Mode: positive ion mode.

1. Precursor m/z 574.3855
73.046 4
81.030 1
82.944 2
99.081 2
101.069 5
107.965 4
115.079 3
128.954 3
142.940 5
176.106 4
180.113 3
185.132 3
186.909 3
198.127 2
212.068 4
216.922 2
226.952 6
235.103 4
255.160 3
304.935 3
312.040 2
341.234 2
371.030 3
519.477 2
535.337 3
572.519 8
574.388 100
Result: Unknown. Elutes at 1228 s.

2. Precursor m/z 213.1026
115.057 12
118.065 7 C8H8N+
128.049 13 C9H6N+
129.055 9
142.067 11
143.061 4
143.077 10
144.071 9
155.061 14 C10H7N2+
169.076 87 C11H9N2+
169.908 4
170.084 49 C11H10N2+•
171.088 11
182.080 8
197.934 4
198.079 61 C12H10N2O+•
199.082 8
213.103 100 C13H13N2O+ (precursor)
Result: C13H12N2O, [M+H]+: Harmine or an isomer (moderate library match). [nH]1c2cc(OC)ccc2c2ccnc(C)c12. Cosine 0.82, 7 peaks. Elutes at 1230 s.

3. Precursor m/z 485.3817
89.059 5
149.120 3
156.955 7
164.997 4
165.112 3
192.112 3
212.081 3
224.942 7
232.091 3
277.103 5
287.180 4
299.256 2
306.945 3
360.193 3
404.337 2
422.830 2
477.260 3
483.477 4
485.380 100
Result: No confident match or formula. Elutes at 1231 s.

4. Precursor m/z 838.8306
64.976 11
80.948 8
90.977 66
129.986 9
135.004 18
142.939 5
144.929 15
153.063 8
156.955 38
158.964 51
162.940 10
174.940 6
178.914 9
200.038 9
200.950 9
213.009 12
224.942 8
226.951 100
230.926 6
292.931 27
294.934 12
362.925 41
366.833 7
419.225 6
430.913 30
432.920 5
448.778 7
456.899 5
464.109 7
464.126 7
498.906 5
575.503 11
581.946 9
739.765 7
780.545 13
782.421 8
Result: No annotation. Elutes at 1235 s.

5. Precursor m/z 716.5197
55.054 19 C4H7+
67.054 19 C5H7+
69.070 12 C5H9+
81.070 11 C6H9+
83.085 12 C6H11+
87.975 6
90.977 24
95.086 15 C7H11+
98.060 9 C5H8NO+
106.951 4
107.085 13
109.103 12
121.100 19 C9H13+
123.113 4
135.117 6 C10H15+
151.147 5
155.003 6
165.167 5
166.115 7
174.135 4
226.955 8
238.226 7
242.924 7
247.239 5
265.253 8 C18H33O+
280.267 6
320.964 7
480.300 4
518.473 5 C37H60N+
575.502 100 C37H67O4+
576.504 45
577.518 11 C37H69O4+
666.399 6
672.099 7
713.976 5
714.253 5
Result: phosphatidylethanolamine; PE 34:2; C39H74NO8P; [M+H]+. Elutes at 1238 s.

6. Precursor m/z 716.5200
55.054 9 C4H7+
64.977 4
67.055 15 C5H7+
69.070 17 C5H9+
71.085 5 C5H11+
73.029 4 C3H5O2+
79.054 12 C6H7+
81.030 4
81.069 7
83.084 9
83.094 4
85.101 4
87.977 4
93.069 8 C7H9+
95.086 17 C7H11+
97.101 9 C7H13+
99.082 4
113.097 5 C7H13O+
142.937 6
151.148 5 C11H19+
164.011 4
176.068 3
190.123 4
195.007 4 C5H8O6P+
226.953 8
242.924 5
280.266 10
320.961 3
330.318 5
339.288 4
430.912 3
466.837 4
482.314 3
575.503 100 C37H67O4+
576.507 37
577.513 7
Result: Lipid: PE 34:2 (C39H74NO8P, [M+H]+). Elutes at 1238 s.

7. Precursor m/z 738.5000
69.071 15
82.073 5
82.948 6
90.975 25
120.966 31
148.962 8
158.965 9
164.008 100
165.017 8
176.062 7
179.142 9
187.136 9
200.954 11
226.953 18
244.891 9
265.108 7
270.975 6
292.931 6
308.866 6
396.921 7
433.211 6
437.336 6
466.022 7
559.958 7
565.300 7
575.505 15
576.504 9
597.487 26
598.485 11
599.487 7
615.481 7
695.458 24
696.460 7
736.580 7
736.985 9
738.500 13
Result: Not annotated. Elutes at 1238 s.

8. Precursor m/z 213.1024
102.046 8
111.038 6
140.146 7
152.054 8
155.058 7
168.069 15 C11H8N2+•
169.075 59
170.085 66 C11H10N2+•
171.084 10
198.078 51 C12H10N2O+•
213.103 100 C13H13N2O+ (precursor)
Result: Level 2: Harmine | C13H12N2O | [M+H]+ | COc1ccc2c(c1)[nH]c1c(C)nccc12. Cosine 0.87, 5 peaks. Elutes at 1244 s.

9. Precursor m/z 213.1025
129.062 6
130.162 6
143.075 4
144.067 4
168.069 3
169.077 38
170.084 47 C11H10N2+•
171.086 3
198.080 21 C12H10N2O+•
199.081 4
213.104 100 C13H13N2O+ (precursor)
Result: Putatively Harmine (C13H12N2O, [M+H]+): n1ccc2c([nH]c3cc(OC)ccc32)c1C. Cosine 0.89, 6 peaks. Elutes at 1244 s.

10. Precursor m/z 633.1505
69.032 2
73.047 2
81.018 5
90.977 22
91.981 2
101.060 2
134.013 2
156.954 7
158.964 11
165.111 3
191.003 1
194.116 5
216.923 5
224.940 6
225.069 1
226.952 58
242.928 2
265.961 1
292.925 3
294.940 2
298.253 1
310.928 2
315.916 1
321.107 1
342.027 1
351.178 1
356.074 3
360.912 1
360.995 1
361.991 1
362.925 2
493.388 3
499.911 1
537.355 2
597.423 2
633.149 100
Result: No confident match or formula. Elutes at 1245 s.

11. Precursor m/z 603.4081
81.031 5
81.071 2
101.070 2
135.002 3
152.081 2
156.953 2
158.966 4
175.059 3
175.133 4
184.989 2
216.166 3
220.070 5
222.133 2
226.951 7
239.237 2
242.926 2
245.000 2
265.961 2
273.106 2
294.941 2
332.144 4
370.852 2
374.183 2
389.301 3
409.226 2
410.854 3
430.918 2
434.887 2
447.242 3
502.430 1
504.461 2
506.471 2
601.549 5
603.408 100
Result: Not annotated. Elutes at 1251 s.

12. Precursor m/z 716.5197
55.055 35 C4H7+
67.054 13 C5H7+
69.069 6 C5H9+
81.070 7 C6H9+
83.086 7 C6H11+
89.059 4
90.977 14
95.087 6
97.102 12 C7H13+
101.072 5
126.093 4
130.160 4 C8H20N+
135.118 8 C10H15+
136.087 5
162.018 5
175.128 5
176.070 5 C10H10NO2+
186.922 5
226.951 8
227.963 4
237.111 4
280.263 8
283.109 5 C14H20O4P+
306.944 5
310.931 5
311.259 4 C19H35O3+
331.867 5
339.288 6
386.075 5
400.855 4
443.201 5
575.503 100 C37H67O4+
576.507 41
577.515 7
680.454 6
684.448 4
Result: Level 3: PE 34:2 | C39H74NO8P | [M+H]+. Elutes at 1251 s.

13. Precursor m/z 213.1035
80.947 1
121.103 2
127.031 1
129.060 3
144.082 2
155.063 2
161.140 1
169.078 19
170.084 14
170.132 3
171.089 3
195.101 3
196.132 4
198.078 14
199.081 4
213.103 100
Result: No confident match or formula. Elutes at 1257 s.

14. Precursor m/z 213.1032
117.054 8
142.063 6
144.070 5
144.084 4
144.169 2
155.061 5 C10H7N2+
168.074 2
169.076 76 C11H9N2+
170.084 58 C11H10N2+•
171.088 6
198.079 31 C12H10N2O+•
199.083 9
213.103 100 C13H13N2O+ (precursor)
Result: Harmine, C13H12N2O, [M+H]+, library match (level 2). SMILES COc1ccc2c(c1)[nH]c1c(C)nccc12. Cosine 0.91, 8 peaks. Elutes at 1258 s.

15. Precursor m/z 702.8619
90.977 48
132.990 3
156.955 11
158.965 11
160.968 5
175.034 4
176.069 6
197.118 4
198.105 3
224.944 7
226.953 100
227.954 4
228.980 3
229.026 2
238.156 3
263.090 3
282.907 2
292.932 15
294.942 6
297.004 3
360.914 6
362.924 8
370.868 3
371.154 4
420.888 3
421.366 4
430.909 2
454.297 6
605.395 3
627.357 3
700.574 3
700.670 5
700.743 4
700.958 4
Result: No confident match or formula. Elutes at 1262 s.

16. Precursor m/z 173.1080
51.021 2
58.036 3
68.050 12 C4H6N+
77.039 7 C6H5+
80.056 2
81.031 3
81.070 4 C6H9+
91.054 8 C7H7+
104.049 6 C7H6N+
105.045 2 C6H5N2+
106.066 13 C7H8N+
107.069 4
109.100 5
117.057 3 C8H7N+•
118.065 4 C8H8N+
119.060 3 C7H7N2+
130.065 8 C9H8N+
131.059 3
143.060 3 C9H7N2+
143.075 4
144.067 4
155.107 3
171.092 4
173.108 100 C11H13N2+ (precursor)
Result: Ion formula C11H13N2+; adduct and structure open. Elutes at 1262 s.

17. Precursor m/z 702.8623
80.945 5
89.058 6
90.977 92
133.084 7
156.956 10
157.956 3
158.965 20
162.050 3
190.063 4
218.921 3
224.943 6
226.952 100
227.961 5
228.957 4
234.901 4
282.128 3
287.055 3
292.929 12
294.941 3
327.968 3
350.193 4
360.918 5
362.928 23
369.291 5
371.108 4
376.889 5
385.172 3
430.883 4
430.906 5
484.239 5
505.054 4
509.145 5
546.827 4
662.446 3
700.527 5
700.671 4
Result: No annotation. Elutes at 1264 s.

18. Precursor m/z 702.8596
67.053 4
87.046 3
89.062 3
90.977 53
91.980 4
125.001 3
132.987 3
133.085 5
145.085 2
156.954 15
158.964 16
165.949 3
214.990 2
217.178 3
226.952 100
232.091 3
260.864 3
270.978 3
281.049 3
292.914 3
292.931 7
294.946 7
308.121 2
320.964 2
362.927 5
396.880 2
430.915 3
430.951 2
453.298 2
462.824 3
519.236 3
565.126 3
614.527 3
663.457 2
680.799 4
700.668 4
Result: Unknown. Elutes at 1267 s.

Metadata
Organism or sample type: Pseudomonas aeruginosa
MS platform: timsTOF Pro
Study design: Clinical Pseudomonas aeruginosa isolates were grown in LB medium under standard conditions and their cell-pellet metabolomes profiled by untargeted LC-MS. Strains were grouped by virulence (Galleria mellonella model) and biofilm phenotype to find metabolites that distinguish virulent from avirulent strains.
Strain: isolate ESP027
Time: grown to OD600 about 2
Material: bacterial cell pellet
Extract: methanol
Medium: LB medium
Method: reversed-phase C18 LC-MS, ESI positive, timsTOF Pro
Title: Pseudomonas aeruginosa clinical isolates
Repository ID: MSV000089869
